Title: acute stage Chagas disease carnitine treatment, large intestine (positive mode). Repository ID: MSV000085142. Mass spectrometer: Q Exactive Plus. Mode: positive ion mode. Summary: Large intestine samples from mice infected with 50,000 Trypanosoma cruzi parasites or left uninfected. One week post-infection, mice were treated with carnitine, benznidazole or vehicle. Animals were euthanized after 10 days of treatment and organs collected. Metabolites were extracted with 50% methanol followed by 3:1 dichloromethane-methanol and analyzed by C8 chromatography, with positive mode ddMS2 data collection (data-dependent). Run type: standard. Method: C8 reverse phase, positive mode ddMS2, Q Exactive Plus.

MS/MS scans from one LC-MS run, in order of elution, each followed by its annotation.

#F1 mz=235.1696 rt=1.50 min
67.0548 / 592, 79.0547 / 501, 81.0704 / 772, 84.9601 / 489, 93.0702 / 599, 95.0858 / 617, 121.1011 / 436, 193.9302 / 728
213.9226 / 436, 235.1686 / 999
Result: The ion is C15H23O2+.
Peak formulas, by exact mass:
- m/z 235.1686 C15H23O2+ precursor
- m/z 121.1011 C9H13+
- m/z 95.0858 C7H11+
- m/z 93.0702 C7H9+
- m/z 81.0704 C6H9+
- m/z 79.0547 C6H7+
- m/z 67.0548 C5H7+

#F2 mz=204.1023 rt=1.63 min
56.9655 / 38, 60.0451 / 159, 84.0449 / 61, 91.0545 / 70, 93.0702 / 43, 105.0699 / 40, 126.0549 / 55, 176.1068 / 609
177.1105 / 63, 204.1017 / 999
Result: The ion is C12H14NO2+.
Peak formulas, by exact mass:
- m/z 204.1017 C12H14NO2+ precursor
- m/z 176.1068 C11H14NO+ (loss of CO)
- m/z 126.0549 C6H8NO2+ (loss of C6H6)
- m/z 105.0699 C8H9+ (loss of C4H5NO2)
- m/z 93.0702 C7H9+
- m/z 91.0545 C7H7+
- m/z 84.0449 C4H6NO+
- m/z 60.0451 C2H6NO+

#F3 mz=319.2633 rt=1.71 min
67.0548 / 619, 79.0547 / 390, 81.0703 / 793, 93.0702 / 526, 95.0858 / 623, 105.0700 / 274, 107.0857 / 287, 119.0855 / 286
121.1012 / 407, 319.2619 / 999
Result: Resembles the [M+H-H2O]+ spectrum of FA 20:3;O (m/z 305.2475); the precursor differs by +CH2. (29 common, 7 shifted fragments) That gives C21H35O2+. Probably one more CH2 (methylated form or homolog); the site is not known. The scaffold is a hypothesis.
Peak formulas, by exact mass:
- m/z 319.2619 C21H35O2+ precursor
- m/z 121.1012 C9H13+
- m/z 119.0855 C9H11+
- m/z 107.0857 C8H11+
- m/z 105.0700 C8H9+
- m/z 95.0858 C7H11+
- m/z 93.0702 C7H9+
- m/z 81.0703 C6H9+
- m/z 79.0547 C6H7+
- m/z 67.0548 C5H7+
